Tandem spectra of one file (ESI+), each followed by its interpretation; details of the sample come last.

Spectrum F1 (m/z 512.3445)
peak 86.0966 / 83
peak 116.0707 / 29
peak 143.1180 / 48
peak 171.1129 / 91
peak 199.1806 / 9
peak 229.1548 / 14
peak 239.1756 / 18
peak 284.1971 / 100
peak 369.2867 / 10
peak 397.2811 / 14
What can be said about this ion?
C25H46N5O6+; most likely C25H45N5O6 as [M+H]+. No structure assigned. Retention time: 5.1 min.
Peaks:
  86.0966 C5H12N+
  116.0707 C5H10NO2+
  143.1180 C7H15N2O+
  171.1129 C8H15N2O2+
  199.1806 C11H23N2O+
  229.1548 C11H21N2O3+
  239.1756 C13H23N2O2+
  284.1971 C14H26N3O3+
  369.2867 C19H37N4O3+
  397.2811 C20H37N4O4+

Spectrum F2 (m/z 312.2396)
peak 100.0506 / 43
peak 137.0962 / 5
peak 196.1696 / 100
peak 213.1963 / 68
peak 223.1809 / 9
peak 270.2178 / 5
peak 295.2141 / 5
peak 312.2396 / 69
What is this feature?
Level 4: C15H29N5O2 | [M+H]+. Retention time: 5.2 min.
Peaks:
  100.0506 C3H6N3O+
  137.0962 C9H13O+
  196.1696 C12H22NO+
  213.1963 C12H25N2O+ (C3H5N3O lost)
  223.1809 C13H23N2O+ (C2H7N3O lost)
  270.2178 C14H28N3O2+ (CH2N2 lost)
  295.2141 C15H27N4O2+ (NH3 lost)
  312.2396 precursor

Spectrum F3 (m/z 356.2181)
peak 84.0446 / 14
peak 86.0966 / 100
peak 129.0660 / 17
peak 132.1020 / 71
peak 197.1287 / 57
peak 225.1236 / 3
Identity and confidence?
Composition C17H30N3O5+; not identified further. Retention time: 5.2 min.
Peaks:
  84.0446 C4H6NO+
  86.0966 C5H12N+
  129.0660 C5H9N2O2+
  132.1020 C6H14NO2+
  197.1287 C10H17N2O2+

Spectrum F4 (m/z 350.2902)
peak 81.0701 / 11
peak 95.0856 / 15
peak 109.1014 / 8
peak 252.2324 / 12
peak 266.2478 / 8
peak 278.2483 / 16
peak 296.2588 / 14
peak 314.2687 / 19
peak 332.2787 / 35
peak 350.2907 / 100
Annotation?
C18H40NO5+; most likely C18H39NO5 as [M+H]+. No structure assigned. Retention time: 5.2 min.
Peaks:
  81.0701 C6H9+
  95.0856 C7H11+
  109.1014 C8H13+
  252.2324 C16H30NO+ (C2H10O4 lost)
  266.2478 C17H32NO+ (CH8O4 lost)
  278.2483 C18H32NO+ (H8O4 lost)
  296.2588 C18H34NO2+ (3 H2O lost)
  314.2687 C18H36NO3+ (2 H2O lost)
  332.2787 C18H38NO4+ (H2O lost)
  350.2907 precursor

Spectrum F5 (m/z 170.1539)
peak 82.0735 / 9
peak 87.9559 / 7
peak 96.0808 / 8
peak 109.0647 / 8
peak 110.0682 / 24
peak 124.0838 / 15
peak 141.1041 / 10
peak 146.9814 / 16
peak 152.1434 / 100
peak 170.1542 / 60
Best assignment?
C10H20NO+; most likely C10H19NO as [M+H]+. No structure assigned. Retention time: 5.2 min.
Peaks:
  96.0808 C6H10N+ (C4H10O lost)
  152.1434 C10H18N+ (H2O lost)
  170.1542 precursor

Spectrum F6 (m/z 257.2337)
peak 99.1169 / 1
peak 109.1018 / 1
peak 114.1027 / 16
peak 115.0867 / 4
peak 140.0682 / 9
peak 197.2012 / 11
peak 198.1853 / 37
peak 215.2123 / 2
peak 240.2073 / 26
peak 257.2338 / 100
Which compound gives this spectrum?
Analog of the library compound (CCCC(=O)NCCCCN=C(N)N); mass difference +56.0626, +C4H8. 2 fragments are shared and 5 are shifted. Ion C13H29N4O+, neutral C13H28N4O. The scaffold is a hypothesis. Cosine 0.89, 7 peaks. Retention time: 5.3 min.
Peaks:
  114.1027 C5H12N3+
  115.0867 C5H11N2O+
  197.2012 C12H25N2+ (CH4N2O lost)
  198.1853 C12H24NO+ (CH5N3 lost)
  215.2123 C12H27N2O+ (CH2N2 lost)
  240.2073 C13H26N3O+ (NH3 lost)
  257.2338 precursor

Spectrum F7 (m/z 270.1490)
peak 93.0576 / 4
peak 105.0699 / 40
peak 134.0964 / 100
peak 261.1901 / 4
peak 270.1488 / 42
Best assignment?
C17H20NO2+; most likely C17H19NO2 as [M+H]+. No structure assigned. Retention time: 5.4 min.
Peaks:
  105.0699 C8H9+
  134.0964 C9H12N+
  270.1488 precursor
Structure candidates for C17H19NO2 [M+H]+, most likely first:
  0.26 4-[2-(3-phenylprop-2-enylamino)ethyl]benzene-1,2-diol, Oc1ccc(CCNCC=Cc2ccccc2)cc1O
  0.08 3-phenyl-2-(2-phenylethylamino)propanoic acid, O=C(O)C(Cc1ccccc1)NCCc1ccccc1
  0.07 2-phenyl-3-(2-phenylethylamino)propanoic acid, O=C(O)C(CNCCc1ccccc1)c1ccccc1
  0.59 other

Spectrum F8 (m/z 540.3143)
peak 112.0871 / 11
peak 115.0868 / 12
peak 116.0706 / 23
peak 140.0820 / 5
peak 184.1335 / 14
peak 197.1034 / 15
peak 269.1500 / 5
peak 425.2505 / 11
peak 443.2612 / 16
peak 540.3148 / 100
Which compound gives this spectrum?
C24H42N7O7+; most likely C24H41N7O7 as [M+H]+. No structure assigned. Retention time: 5.4 min.
Peaks:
  112.0871 C5H10N3+
  115.0868 C5H11N2O+
  116.0706 C5H10NO2+
  140.0820 C6H10N3O+
  184.1335 C10H18NO2+
  197.1034 C8H13N4O2+
  269.1500 C13H21N2O4+
  425.2505 C19H33N6O5+
  443.2612 C19H35N6O6+ (C5H7NO lost)
  540.3148 precursor

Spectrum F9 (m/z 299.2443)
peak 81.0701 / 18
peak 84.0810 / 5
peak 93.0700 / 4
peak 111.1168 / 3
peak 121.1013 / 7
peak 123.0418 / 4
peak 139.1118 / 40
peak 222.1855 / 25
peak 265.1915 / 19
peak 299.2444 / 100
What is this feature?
Formula only (level 4): C15H30N4O2, [M+H]+. Retention time: 5.4 min.
Peaks:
  81.0701 C6H9+
  84.0810 C5H10N+
  93.0700 C7H9+
  111.1168 C8H15+
  121.1013 C9H13+
  139.1118 C9H15O+
  222.1855 C14H24NO+ (CH7N3O lost)
  299.2444 precursor

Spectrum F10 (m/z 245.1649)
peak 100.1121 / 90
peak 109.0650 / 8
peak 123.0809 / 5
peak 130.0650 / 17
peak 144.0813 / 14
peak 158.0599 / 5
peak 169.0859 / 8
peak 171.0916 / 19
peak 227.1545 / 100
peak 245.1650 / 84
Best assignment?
C15H21N2O+; most likely C15H20N2O as [M+H]+. No structure assigned. Retention time: 5.6 min.
Peaks:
  100.1121 C6H14N+
  109.0650 C7H9O+
  123.0809 C8H11O+
  130.0650 C9H8N+
  144.0813 C10H10N+
  158.0599 C10H8NO+ (C5H13N lost)
  171.0916 C11H11N2+ (C4H10O lost)
  227.1545 C15H19N2+ (H2O lost)
  245.1650 precursor
Structure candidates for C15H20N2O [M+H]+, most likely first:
  0.50 1-(1H-indol-3-yl)-2-(3-methylbutylamino)ethanone, CC(C)CCNCC(=O)c1c[nH]c2ccccc12
  0.19 1-(1H-indol-3-yl)-2-(pentylamino)ethanone, CCCCCNCC(=O)c1c[nH]c2ccccc12
  0.31 other

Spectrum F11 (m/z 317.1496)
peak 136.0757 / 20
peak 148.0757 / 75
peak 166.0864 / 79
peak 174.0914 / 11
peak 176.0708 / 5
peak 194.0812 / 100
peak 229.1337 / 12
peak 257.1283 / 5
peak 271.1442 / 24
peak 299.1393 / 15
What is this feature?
C17H21N2O4+; most likely C17H20N2O4 as [M+H]+. No structure assigned. Retention time: 5.9 min.
Peaks:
  136.0757 C8H10NO+
  148.0757 C9H10NO+
  166.0864 C9H12NO2+
  174.0914 C11H12NO+
  176.0708 C10H10NO2+
  194.0812 C10H12NO3+
  229.1337 C14H17N2O+ (C3H4O3 lost)
  257.1283 C15H17N2O2+ (C2H4O2 lost)
  271.1442 C16H19N2O2+ (CH2O2 lost)
  299.1393 C17H19N2O3+ (H2O lost)
Structure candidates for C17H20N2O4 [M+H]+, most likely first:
  0.13 Cc1c(C=O)[nH]c(Cc2[nH]c(C=O)c(C)c2CCC(=O)O)c1C (in silico)
  0.03 Cc1c(C=O)[nH]c(Cc2[nH]c(C=O)c(CCC(=O)O)c2C)c1C (in silico)
  0.84 other

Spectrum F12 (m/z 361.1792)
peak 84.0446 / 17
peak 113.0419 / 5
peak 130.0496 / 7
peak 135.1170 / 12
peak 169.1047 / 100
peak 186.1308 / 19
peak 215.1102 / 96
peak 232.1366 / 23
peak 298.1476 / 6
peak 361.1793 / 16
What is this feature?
Ion formula probably C16H29N2O5S+. Retention time: 5.9 min.
Peaks:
  84.0446 C4H6NO+
  113.0419 C6H9S+
  130.0496 C5H8NO3+
  135.1170 C10H15+
  169.1047 C10H17S+
  186.1308 C10H20NS+
  215.1102 C11H19O2S+
  232.1366 C11H22NO2S+
  298.1476 C15H24NO3S+ (CH5NO2 lost)
  361.1793 precursor

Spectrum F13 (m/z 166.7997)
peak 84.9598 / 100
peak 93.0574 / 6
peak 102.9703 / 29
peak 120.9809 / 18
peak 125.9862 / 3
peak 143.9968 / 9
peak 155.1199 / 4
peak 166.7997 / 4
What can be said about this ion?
Unknown. Retention time: 6.2 min.

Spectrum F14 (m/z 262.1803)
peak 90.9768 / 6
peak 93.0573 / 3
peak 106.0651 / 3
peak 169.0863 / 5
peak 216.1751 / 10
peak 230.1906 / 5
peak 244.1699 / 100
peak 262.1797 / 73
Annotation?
C16H24NO2+; most likely C16H23NO2 as [M+H]+. No structure assigned. Retention time: 6.3 min.
Peaks:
  216.1751 C15H22N+ (CH2O2 lost)
  244.1699 C16H22NO+ (H2O lost)
  262.1797 precursor

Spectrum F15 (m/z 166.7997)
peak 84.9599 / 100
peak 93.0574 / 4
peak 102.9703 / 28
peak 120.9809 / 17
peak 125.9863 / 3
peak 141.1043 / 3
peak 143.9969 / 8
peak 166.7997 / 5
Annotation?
Unassigned. Retention time: 6.3 min.

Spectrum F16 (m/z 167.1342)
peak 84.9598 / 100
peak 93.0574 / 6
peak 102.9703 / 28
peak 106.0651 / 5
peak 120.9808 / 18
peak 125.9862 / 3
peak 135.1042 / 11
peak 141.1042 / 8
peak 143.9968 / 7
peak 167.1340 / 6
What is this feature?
No confident match or formula. Retention time: 6.4 min.

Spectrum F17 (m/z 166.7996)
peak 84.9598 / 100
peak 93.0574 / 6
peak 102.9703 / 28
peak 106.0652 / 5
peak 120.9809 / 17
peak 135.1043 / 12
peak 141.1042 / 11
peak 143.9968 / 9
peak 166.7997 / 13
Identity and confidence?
Not annotated. Retention time: 6.4 min.

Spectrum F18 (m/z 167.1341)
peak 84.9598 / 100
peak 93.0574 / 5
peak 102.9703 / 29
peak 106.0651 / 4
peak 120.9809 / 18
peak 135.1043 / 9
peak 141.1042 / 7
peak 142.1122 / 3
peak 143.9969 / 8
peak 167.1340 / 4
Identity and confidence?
Not annotated. Retention time: 6.5 min.

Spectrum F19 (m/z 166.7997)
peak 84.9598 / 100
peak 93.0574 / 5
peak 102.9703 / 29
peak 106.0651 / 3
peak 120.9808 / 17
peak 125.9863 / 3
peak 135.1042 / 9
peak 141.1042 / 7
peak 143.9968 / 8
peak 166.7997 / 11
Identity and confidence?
Unknown. Retention time: 6.5 min.

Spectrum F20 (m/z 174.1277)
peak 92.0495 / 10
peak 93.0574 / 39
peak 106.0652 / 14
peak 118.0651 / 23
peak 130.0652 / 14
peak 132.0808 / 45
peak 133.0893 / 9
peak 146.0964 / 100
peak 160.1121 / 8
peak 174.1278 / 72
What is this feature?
Composition C12H16N+; not identified further. Retention time: 6.6 min.
Peaks:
  92.0495 C6H6N+ (C6H10 lost)
  93.0574 C6H7N+•
  106.0652 C7H8N+ (C5H8 lost)
  118.0651 C8H8N+ (C4H8 lost)
  130.0652 C9H8N+ (C3H8 lost)
  132.0808 C9H10N+ (C3H6 lost)
  146.0964 C10H12N+ (C2H4 lost)
  160.1121 C11H14N+ (CH2 lost)
  174.1278 precursor

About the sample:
Species named by the depositors: Coral
MS platform: Q Exactive
Dataset: Coral Organelles
